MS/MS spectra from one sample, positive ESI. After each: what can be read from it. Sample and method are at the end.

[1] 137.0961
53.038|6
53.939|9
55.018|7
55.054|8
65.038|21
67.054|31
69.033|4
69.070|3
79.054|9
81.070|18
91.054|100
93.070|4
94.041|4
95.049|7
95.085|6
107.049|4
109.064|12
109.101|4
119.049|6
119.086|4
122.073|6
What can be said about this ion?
Likely formula C9H12O ([M+H]+, ion C9H13O+). Retention time: 4.5 min.
Candidates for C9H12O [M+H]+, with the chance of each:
- 1-Phenyl-1-propanol, CCC(O)c1ccccc1: 0.09
- (Ethoxymethyl)benzene, CCOCc1ccccc1: 0.06
- none of these: 0.85
Peak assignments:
- 119.086 C9H11+ (loss of H2O)
- 109.064 C7H9O+ (loss of C2H4)
- 107.049 C7H7O+ (loss of C2H6)
- 95.085 C7H11+ (loss of C2H2O)
- 95.049 C6H7O+ (loss of C3H6)
- 93.070 C7H9+ (loss of C2H4O)
- 91.054 C7H7+ (loss of C2H6O)
- 81.070 C6H9+ (loss of C3H4O)
- 79.054 C6H7+ (loss of C3H6O)
- 67.054 C5H7+ (loss of C4H6O)
- 65.038 C5H5+ (loss of C4H8O)
- 55.054 C4H7+ (loss of C5H6O)
- 55.018 C3H3O+ (loss of C6H10)
- 53.038 C4H5+ (loss of C5H8O)

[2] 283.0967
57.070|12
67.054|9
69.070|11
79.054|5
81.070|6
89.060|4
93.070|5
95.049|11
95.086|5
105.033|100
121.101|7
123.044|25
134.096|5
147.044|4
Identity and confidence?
Composition C17H15O4+; not identified further. Retention time: 4.1 min.
Peak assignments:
- 147.044 C9H7O2+
- 123.044 C7H7O2+
- 105.033 C7H5O+
- 95.049 C6H7O+
- 93.070 C7H9+
- 81.070 C6H9+
- 79.054 C6H7+
- 69.070 C5H9+
- 67.054 C5H7+

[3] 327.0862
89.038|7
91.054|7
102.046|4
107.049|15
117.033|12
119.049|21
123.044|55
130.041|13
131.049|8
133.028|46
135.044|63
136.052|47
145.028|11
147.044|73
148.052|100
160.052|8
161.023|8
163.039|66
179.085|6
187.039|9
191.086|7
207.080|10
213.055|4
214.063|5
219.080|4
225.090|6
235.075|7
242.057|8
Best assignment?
Likely formula C18H14O6 ([M+H]+, ion C18H15O6+). Retention time: 4.2 min.
Peak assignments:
- 235.075 C16H11O2+ (loss of C2H4O4)
- 225.090 C15H13O2+
- 219.080 C16H11O+
- 213.055 C13H9O3+
- 207.080 C15H11O+
- 191.086 C15H11+
- 187.039 C11H7O3+
- 179.085 C14H11+
- 163.039 C9H7O3+
- 161.023 C9H5O3+
- 148.052 C9H8O2+•
- 147.044 C9H7O2+
- 145.028 C9H5O2+
- 136.052 C8H8O2+•
- 135.044 C8H7O2+
- 133.028 C8H5O2+
- 131.049 C9H7O+
- 130.041 C9H6O+•
- 123.044 C7H7O2+
- 119.049 C8H7O+
- 117.033 C8H5O+
- 107.049 C7H7O+
- 91.054 C7H7+
- 89.038 C7H5+

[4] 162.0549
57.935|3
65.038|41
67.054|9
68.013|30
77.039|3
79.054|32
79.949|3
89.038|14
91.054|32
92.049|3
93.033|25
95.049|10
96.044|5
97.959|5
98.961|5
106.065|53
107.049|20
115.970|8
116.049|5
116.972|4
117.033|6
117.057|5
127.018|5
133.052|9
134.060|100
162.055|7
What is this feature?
Composition C9H8NO2+; not identified further. Retention time: 4.8 min.
Peak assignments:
- 162.055 C9H8NO2+ (precursor)
- 134.060 C8H8NO+ (loss of CO)
- 117.033 C8H5O+ (loss of CH3NO)
- 116.049 C8H6N+ (loss of CH2O2)
- 107.049 C7H7O+ (loss of C2HNO)
- 106.065 C7H8N+ (loss of C2O2)
- 96.044 C5H6NO+ (loss of C4H2O)
- 95.049 C6H7O+ (loss of C3HNO)
- 93.033 C6H5O+ (loss of C3H3NO)
- 91.054 C7H7+ (loss of C2HNO2)
- 89.038 C7H5+ (loss of C2H3NO2)
- 79.054 C6H7+ (loss of C3HNO2)
- 68.013 C3H2NO+ (loss of C6H6O)
- 65.038 C5H5+ (loss of C4H3NO2)

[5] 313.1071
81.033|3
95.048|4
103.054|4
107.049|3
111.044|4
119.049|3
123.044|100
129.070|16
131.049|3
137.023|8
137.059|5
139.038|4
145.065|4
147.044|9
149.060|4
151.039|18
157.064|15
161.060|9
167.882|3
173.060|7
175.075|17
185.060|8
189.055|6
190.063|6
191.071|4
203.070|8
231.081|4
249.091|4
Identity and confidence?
Composition C18H17O5+; not identified further. Retention time: 4.9 min.
Peak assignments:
- 203.070 C12H11O3+
- 189.055 C11H9O3+
- 185.060 C12H9O2+
- 175.075 C11H11O2+
- 173.060 C11H9O2+
- 161.060 C10H9O2+
- 157.064 C11H9O+
- 151.039 C8H7O3+
- 147.044 C9H7O2+
- 137.059 C8H9O2+
- 137.023 C7H5O3+
- 129.070 C10H9+
- 123.044 C7H7O2+

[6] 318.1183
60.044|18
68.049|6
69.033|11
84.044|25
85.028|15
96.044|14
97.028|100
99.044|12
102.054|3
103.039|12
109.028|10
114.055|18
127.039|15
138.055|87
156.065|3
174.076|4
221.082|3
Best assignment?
Composition C13H20NO8+; not identified further. Retention time: 4.7 min.
Peak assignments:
- 174.076 C7H12NO4+
- 138.055 C7H8NO2+
- 127.039 C6H7O3+
- 114.055 C5H8NO2+
- 109.028 C6H5O2+
- 103.039 C4H7O3+
- 99.044 C5H7O2+
- 97.028 C5H5O2+
- 96.044 C5H6NO+
- 85.028 C4H5O2+
- 84.044 C4H6NO+
- 69.033 C4H5O+
- 68.049 C4H6N+
- 60.044 C2H6NO+

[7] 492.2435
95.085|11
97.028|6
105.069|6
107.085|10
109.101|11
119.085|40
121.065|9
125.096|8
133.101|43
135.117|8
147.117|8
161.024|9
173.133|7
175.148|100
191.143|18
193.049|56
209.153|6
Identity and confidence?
Likely formula C22H34O11 ([M+NH4]+, ion C22H38NO11+). Retention time: 4.5 min.
Peak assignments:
- 209.153 C13H21O2+
- 193.049 C10H9O4+
- 191.143 C13H19O+
- 175.148 C13H19+
- 173.133 C13H17+
- 161.024 C9H5O3+
- 147.117 C11H15+
- 135.117 C10H15+
- 133.101 C10H13+
- 125.096 C8H13O+
- 121.065 C8H9O+
- 119.085 C9H11+
- 109.101 C8H13+
- 107.085 C8H11+
- 105.069 C8H9+
- 97.028 C5H5O2+
- 95.085 C7H11+

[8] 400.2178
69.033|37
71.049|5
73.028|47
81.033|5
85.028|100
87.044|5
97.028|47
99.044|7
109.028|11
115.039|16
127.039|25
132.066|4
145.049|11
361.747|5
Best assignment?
Likely formula C16H30O10 ([M+NH4]+, ion C16H34NO10+). Likely class: Fatty Acyls. Retention time: 4.1 min.
Candidates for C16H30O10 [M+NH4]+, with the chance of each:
- CC(C)CCOC1OC(COC2OCC(O)C(O)C2O)C(O)C(O)C1O: 0.10
- CCCCCOC1OC(COC2OCC(O)C(O)C2O)C(O)C(O)C1O (in silico): 0.08
- none of these: 0.82
Peak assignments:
- 145.049 C6H9O4+
- 127.039 C6H7O3+
- 115.039 C5H7O3+
- 109.028 C6H5O2+
- 99.044 C5H7O2+
- 97.028 C5H5O2+
- 87.044 C4H7O2+
- 85.028 C4H5O2+
- 81.033 C5H5O+
- 73.028 C3H5O2+
- 71.049 C4H7O+
- 69.033 C4H5O+

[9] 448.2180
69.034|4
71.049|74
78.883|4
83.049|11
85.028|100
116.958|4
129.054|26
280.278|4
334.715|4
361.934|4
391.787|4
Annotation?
Likely formula C20H30O10 ([M+NH4]+, ion C20H34NO10+). Retention time: 4.6 min.
Candidates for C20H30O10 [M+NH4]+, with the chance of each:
- 2-Phenylethyl D-rutinoside, CC1OC(OCC2OC(OCCc3ccccc3)C(O)C(O)C2O)C(O)C(O)C1O: 0.06
- CCc1ccc(OC2OC(COC3OC(C)C(O)C(O)C3O)C(O)C(O)C2O)cc1 (in silico): 0.05
- none of these: 0.89
Peak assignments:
- 129.054 C6H9O3+
- 85.028 C4H5O2+
- 83.049 C5H7O+
- 71.049 C4H7O+
- 69.034 C4H5O+

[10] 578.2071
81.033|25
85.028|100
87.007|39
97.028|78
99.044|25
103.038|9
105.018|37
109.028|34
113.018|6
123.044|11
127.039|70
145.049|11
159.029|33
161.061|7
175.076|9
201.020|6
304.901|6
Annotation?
Likely formula C24H32O15 ([M+NH4]+, ion C24H36NO15+). Retention time: 4.8 min.
Peak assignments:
- 159.029 C6H7O5+
- 145.049 C6H9O4+
- 127.039 C6H7O3+
- 123.044 C7H7O2+
- 109.028 C6H5O2+
- 105.018 C3H5O4+
- 103.038 C4H7O3+
- 99.044 C5H7O2+
- 97.028 C5H5O2+
- 87.007 C3H3O3+
- 85.028 C4H5O2+
- 81.033 C5H5O+

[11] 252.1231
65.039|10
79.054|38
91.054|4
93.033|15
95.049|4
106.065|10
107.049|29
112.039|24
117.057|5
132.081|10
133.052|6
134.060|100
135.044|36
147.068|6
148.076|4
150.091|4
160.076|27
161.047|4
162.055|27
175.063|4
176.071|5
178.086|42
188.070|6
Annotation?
Composition C13H18NO4+; not identified further. Retention time: 4.6 min.
Peak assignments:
- 188.070 C11H10NO2+ (loss of C2H8O2)
- 178.086 C10H12NO2+ (loss of C3H6O2)
- 176.071 C10H10NO2+ (loss of C3H8O2)
- 162.055 C9H8NO2+ (loss of C4H10O2)
- 160.076 C10H10NO+ (loss of C3H8O3)
- 148.076 C9H10NO+
- 135.044 C8H7O2+
- 134.060 C8H8NO+
- 132.081 C9H10N+
- 112.039 C5H6NO2+
- 107.049 C7H7O+
- 106.065 C7H8N+
- 95.049 C6H7O+
- 93.033 C6H5O+
- 79.054 C6H7+
- 65.039 C5H5+

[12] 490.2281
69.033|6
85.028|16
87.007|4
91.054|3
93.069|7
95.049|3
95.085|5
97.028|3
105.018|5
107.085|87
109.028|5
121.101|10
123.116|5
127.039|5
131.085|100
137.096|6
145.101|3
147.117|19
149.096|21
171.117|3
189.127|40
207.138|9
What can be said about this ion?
Likely formula C22H32O11 ([M+NH4]+, ion C22H36NO11+). Retention time: 4.8 min.
Peak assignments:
- 207.138 C13H19O2+
- 189.127 C13H17O+
- 149.096 C10H13O+
- 147.117 C11H15+
- 137.096 C9H13O+
- 131.085 C10H11+
- 127.039 C6H7O3+
- 123.116 C9H15+
- 121.101 C9H13+
- 109.028 C6H5O2+
- 107.085 C8H11+
- 105.018 C3H5O4+
- 95.085 C7H11+
- 93.069 C7H9+
- 85.028 C4H5O2+
- 69.033 C4H5O+

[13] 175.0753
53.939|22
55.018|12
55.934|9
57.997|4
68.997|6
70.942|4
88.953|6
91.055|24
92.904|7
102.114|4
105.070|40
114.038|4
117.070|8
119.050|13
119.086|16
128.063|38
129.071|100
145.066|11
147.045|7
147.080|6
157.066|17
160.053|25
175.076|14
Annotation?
Composition C11H11O2+; not identified further. Another ion of the same compound would help confirm this. Retention time: 4.8 min.
Peak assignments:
- 175.076 C11H11O2+ (precursor)
- 147.080 C10H11O+ (loss of CO)
- 147.045 C9H7O2+ (loss of C2H4)
- 129.071 C10H9+ (loss of CH2O2)
- 128.063 C10H8+•
- 119.086 C9H11+ (loss of C2O2)
- 119.050 C8H7O+ (loss of C3H4O)
- 117.070 C9H9+ (loss of C2H2O2)
- 105.070 C8H9+ (loss of C3H2O2)
- 91.055 C7H7+ (loss of C4H4O2)
- 68.997 C3HO2+
- 55.018 C3H3O+

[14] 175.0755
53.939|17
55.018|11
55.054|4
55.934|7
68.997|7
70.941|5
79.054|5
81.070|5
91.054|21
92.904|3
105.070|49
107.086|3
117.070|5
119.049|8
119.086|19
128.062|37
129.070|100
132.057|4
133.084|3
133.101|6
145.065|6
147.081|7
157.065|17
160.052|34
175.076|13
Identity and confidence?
Composition C11H11O2+; not identified further. Retention time: 4.1 min.
Peak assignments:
- 175.076 C11H11O2+ (precursor)
- 160.052 C10H8O2+•
- 157.065 C11H9O+ (loss of H2O)
- 147.081 C10H11O+ (loss of CO)
- 145.065 C10H9O+ (loss of CH2O)
- 129.070 C10H9+ (loss of CH2O2)
- 128.062 C10H8+•
- 119.086 C9H11+ (loss of C2O2)
- 119.049 C8H7O+ (loss of C3H4O)
- 117.070 C9H9+ (loss of C2H2O2)
- 105.070 C8H9+ (loss of C3H2O2)
- 91.054 C7H7+ (loss of C4H4O2)
- 79.054 C6H7+ (loss of C5H4O2)
- 68.997 C3HO2+
- 55.018 C3H3O+

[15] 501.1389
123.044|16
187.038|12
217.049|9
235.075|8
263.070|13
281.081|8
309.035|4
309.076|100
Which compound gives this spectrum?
Composition C25H25O11+; not identified further. Retention time: 4.3 min.
Peak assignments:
- 309.076 C18H13O5+
- 281.081 C17H13O4+
- 263.070 C17H11O3+
- 235.075 C16H11O2+
- 217.049 C12H9O4+
- 187.038 C11H7O3+
- 123.044 C7H7O2+

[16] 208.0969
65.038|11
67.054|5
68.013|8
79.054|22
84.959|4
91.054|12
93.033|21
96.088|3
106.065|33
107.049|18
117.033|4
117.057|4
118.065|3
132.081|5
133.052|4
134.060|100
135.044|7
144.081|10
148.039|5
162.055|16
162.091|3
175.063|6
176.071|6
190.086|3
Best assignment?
Likely formula C11H13NO3 ([M+H]+, ion C11H14NO3+). Retention time: 4.7 min.
Peak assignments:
- 176.071 C10H10NO2+ (loss of CH4O)
- 162.055 C9H8NO2+ (loss of C2H6O)
- 148.039 C8H6NO2+ (loss of C3H8O)
- 144.081 C10H10N+ (loss of CH2O2 + H2O)
- 135.044 C8H7O2+ (loss of C3H7NO)
- 134.060 C8H8NO+ (loss of C3H6O2)
- 132.081 C9H10N+ (loss of C2H4O3)
- 117.033 C8H5O+ (loss of C3H9NO2)
- 107.049 C7H7O+
- 106.065 C7H8N+
- 93.033 C6H5O+
- 91.054 C7H7+
- 79.054 C6H7+
- 68.013 C3H2NO+
- 67.054 C5H7+
- 65.038 C5H5+

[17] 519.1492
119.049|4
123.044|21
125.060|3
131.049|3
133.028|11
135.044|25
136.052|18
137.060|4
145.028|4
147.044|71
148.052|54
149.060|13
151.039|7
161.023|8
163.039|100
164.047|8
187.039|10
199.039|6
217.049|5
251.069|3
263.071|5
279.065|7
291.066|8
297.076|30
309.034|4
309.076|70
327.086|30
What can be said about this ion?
Likely formula C25H26O12 ([M+H]+, ion C25H27O12+). Retention time: 4.8 min.
Peak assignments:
- 327.086 C18H15O6+
- 309.076 C18H13O5+
- 297.076 C17H13O5+
- 279.065 C17H11O4+
- 217.049 C12H9O4+
- 199.039 C12H7O3+
- 187.039 C11H7O3+
- 163.039 C9H7O3+
- 161.023 C9H5O3+
- 151.039 C8H7O3+
- 149.060 C9H9O2+
- 148.052 C9H8O2+•
- 147.044 C9H7O2+
- 145.028 C9H5O2+
- 137.060 C8H9O2+
- 136.052 C8H8O2+•
- 135.044 C8H7O2+
- 133.028 C8H5O2+
- 123.044 C7H7O2+

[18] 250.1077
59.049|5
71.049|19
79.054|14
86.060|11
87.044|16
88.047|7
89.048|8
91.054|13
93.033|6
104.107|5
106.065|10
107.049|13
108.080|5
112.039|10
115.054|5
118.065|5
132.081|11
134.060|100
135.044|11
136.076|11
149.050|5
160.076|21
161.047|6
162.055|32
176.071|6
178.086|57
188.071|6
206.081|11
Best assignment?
Composition C13H16NO4+; not identified further. Retention time: 4.1 min.
Peak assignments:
- 206.081 C11H12NO3+ (loss of C2H4O)
- 178.086 C10H12NO2+ (loss of C3H4O2)
- 176.071 C10H10NO2+ (loss of C3H6O2)
- 162.055 C9H8NO2+ (loss of C4H8O2)
- 160.076 C10H10NO+ (loss of C3H6O3)
- 136.076 C8H10NO+
- 135.044 C8H7O2+
- 134.060 C8H8NO+
- 132.081 C9H10N+
- 118.065 C8H8N+
- 115.054 C9H7+
- 112.039 C5H6NO2+
- 108.080 C7H10N+
- 107.049 C7H7O+
- 106.065 C7H8N+
- 93.033 C6H5O+
- 91.054 C7H7+
- 87.044 C4H7O2+
- 86.060 C4H8NO+
- 79.054 C6H7+
- 71.049 C4H7O+
- 59.049 C3H7O+

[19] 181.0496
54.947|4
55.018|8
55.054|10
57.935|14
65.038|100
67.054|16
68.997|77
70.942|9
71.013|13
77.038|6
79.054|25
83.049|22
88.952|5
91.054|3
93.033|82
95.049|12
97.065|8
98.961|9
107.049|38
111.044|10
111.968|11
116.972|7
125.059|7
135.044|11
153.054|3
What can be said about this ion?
Composition C9H9O4+; not identified further. Retention time: 4.7 min.
Peak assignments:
- 135.044 C8H7O2+ (loss of CH2O2)
- 125.059 C7H9O2+ (loss of C2O2)
- 111.044 C6H7O2+ (loss of C3H2O2)
- 107.049 C7H7O+ (loss of C2H2O3)
- 97.065 C6H9O+ (loss of C3O3)
- 95.049 C6H7O+ (loss of C3H2O3)
- 93.033 C6H5O+ (loss of C3H4O3)
- 83.049 C5H7O+ (loss of C4H2O3)
- 79.054 C6H7+
- 77.038 C6H5+
- 71.013 C3H3O2+
- 68.997 C3HO2+
- 67.054 C5H7+
- 65.038 C5H5+
- 55.018 C3H3O+

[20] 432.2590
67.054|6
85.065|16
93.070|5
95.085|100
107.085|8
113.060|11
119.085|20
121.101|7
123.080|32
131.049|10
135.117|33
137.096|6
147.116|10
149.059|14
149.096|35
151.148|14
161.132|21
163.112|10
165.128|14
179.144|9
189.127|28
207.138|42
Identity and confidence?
Likely formula C21H34O8 ([M+NH4]+, ion C21H38NO8+). Retention time: 4.0 min.
Peak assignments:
- 207.138 C13H19O2+
- 189.127 C13H17O+
- 179.144 C12H19O+
- 165.128 C11H17O+
- 163.112 C11H15O+
- 161.132 C12H17+
- 151.148 C11H19+
- 149.096 C10H13O+
- 149.059 C9H9O2+
- 147.116 C11H15+
- 137.096 C9H13O+
- 135.117 C10H15+
- 131.049 C9H7O+
- 123.080 C8H11O+
- 121.101 C9H13+
- 119.085 C9H11+
- 113.060 C6H9O2+
- 107.085 C8H11+
- 95.085 C7H11+
- 93.070 C7H9+
- 85.065 C5H9O+
- 67.054 C5H7+

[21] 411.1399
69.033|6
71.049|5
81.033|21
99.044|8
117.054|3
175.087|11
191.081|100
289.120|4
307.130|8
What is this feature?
Likely formula C18H22N2O9 ([M+H]+, ion C18H23N2O9+). Retention time: 4.5 min.
Candidates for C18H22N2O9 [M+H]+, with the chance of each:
- Cc1cc2[nH]c(=O)c(=O)n(CC(O)C(O)C(O)COC(=O)CC(=O)O)c2cc1C (in silico): 0.19
- none of these: 0.81
Peak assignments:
- 191.081 C10H11N2O2+
- 175.087 C10H11N2O+
- 99.044 C5H7O2+
- 81.033 C5H5O+
- 71.049 C4H7O+
- 69.033 C4H5O+

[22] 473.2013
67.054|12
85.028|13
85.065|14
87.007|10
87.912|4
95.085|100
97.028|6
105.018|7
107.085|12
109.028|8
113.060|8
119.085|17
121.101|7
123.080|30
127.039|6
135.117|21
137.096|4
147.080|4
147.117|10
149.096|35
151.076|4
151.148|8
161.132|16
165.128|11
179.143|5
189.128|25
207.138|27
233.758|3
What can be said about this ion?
Composition C22H33O11+; not identified further. Retention time: 4.7 min.
Peak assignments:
- 207.138 C13H19O2+
- 189.128 C13H17O+
- 179.143 C12H19O+
- 165.128 C11H17O+
- 161.132 C12H17+
- 151.148 C11H19+
- 149.096 C10H13O+
- 147.117 C11H15+
- 137.096 C9H13O+
- 135.117 C10H15+
- 127.039 C6H7O3+
- 123.080 C8H11O+
- 121.101 C9H13+
- 119.085 C9H11+
- 113.060 C6H9O2+
- 109.028 C6H5O2+
- 107.085 C8H11+
- 105.018 C3H5O4+
- 97.028 C5H5O2+
- 95.085 C7H11+
- 87.007 C3H3O3+
- 85.065 C5H9O+
- 85.028 C4H5O2+
- 67.054 C5H7+

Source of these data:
Sample origin: Piper
Acquired on: Orbitrap ID-X
Preparation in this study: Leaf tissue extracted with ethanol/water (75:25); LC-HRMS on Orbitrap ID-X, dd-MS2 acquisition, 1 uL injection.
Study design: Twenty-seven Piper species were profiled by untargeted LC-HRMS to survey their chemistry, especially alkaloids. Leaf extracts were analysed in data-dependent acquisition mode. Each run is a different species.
Extract: ethanol/water 75:25
Method: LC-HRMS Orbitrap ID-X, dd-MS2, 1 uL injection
Material: leaf
Study: Piper Plants LC-HRMS Screening
